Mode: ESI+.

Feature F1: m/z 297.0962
Strong (over 30%):
177.054 [C10H9O3+ (loss of C4H8O4)] / 265.070 [C13H13O6+ (loss of CH4O)] / 279.086 [C14H15O6+ (loss of H2O)] / 219.065 [C12H11O4+ (loss of C2H6O3)] / 247.059 [C13H11O5+ (loss of CH6O2)] / 233.080 [C13H13O4+ (loss of CH2O2 + H2O)] / 201.054 [C12H9O3+ (loss of C2H8O4)] / 261.075 [C14H13O5+ (loss of 2 H2O)]
Medium (5 to 30%):
191.070 [C11H11O3+ (loss of C3H6O4)] / 297.096 [precursor] / 163.039 [C9H7O3+ (loss of C5H10O4)] / 195.065 [C10H11O4+ (loss of C4H6O3)] / 237.075 [C12H13O5+ (loss of C2H4O2)] / 173.059 [C11H9O2+ (loss of C3H8O5)] / 189.054 [C11H9O3+ (loss of C3H8O4)] / 149.059 [C9H9O2+ (loss of C5H8O5)] / 147.080 [C10H11O+ (loss of C4H6O6)] / 131.049 [C9H7O+ (loss of C5H10O6)] / 145.064 [C10H9O+ (loss of C4H8O6)] / 161.059 [C10H9O2+ (loss of C4H8O5)] / 208.096 / 205.049 [C11H9O4+ (loss of C3H8O3)]
Interpretation: Composition C14H17O7+; not identified further. Estimated probability 1.00. RT = 203 s

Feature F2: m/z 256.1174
Strong (over 30%):
179.070 [C10H11O3+ (loss of C2H7NO2)]
Medium (5 to 30%):
161.059 [C10H9O2+ (loss of C2H9NO3)] / 81.070 [C6H9+ (loss of C6H9NO5)] / 221.080 [C12H13O4+ (loss of H2O + NH3)] / 137.059 [C8H9O2+ (loss of C4H9NO3)] / 95.049 [C6H7O+ (loss of C6H11NO4)] / 109.028 [C6H5O2+ (loss of C6H13NO3)] / 119.049 [C8H7O+ (loss of C4H11NO4)] / 151.075 [C9H11O2+ (loss of C3H7NO3)] / 219.137 / 180.073 / 237.147
Weak (up to 5%):
99.044 [C5H7O2+ (loss of C7H11NO3)] / 163.073 / 133.065 [C9H9O+ (loss of C3H9NO4)]
Interpretation: Likely formula C12H14O5 ([M+NH4]+, ion C12H18NO5+). Estimated probability 0.98. RT = 206 s

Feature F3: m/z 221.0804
Strong (over 30%):
161.059 [C10H9O2+ (loss of C2H4O2)] / 179.070 [C10H11O3+ (loss of C2H2O)] / 221.080 [precursor] / 81.070 [C6H9+ (loss of C6H4O4)] / 95.049 [C6H7O+ (loss of C6H6O3)] / 111.044 [C6H7O2+ (loss of C6H6O2)] / 119.049 [C8H7O+ (loss of C4H6O3)]
Medium (5 to 30%):
137.059 [C8H9O2+ (loss of C4H4O2)] / 69.033 [C4H5O+ (loss of C8H8O3)] / 99.007 [C4H3O3+ (loss of C8H10O)] / 133.064 [C9H9O+ (loss of C3H4O3)] / 109.028 [C6H5O2+ (loss of C6H8O2)] / 105.070 [C8H9+ (loss of C4H4O4)] / 193.085 [C11H13O3+ (loss of CO)] / 177.054 [C10H9O3+ (loss of C2H4O)] / 151.075 [C9H11O2+ (loss of C3H2O2)] / 162.063
Weak (up to 5%):
180.101 / 135.080 [C9H11O+ (loss of C3H2O3)] / 180.074 / 203.070 [C12H11O3+ (loss of H2O)] / 91.054 [C7H7+ (loss of C5H6O4)]
Interpretation: Composition C12H13O4+; not identified further. Estimated probability 0.99. RT = 205 s

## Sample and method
Species: Alternaria
MS platform: Q Exactive
Preparation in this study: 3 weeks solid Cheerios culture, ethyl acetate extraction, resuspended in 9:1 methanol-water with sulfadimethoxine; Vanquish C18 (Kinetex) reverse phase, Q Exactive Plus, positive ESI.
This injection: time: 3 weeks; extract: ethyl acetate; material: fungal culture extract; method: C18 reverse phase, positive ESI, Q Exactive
Data set: Chemical and Genetic Fungal Diversity
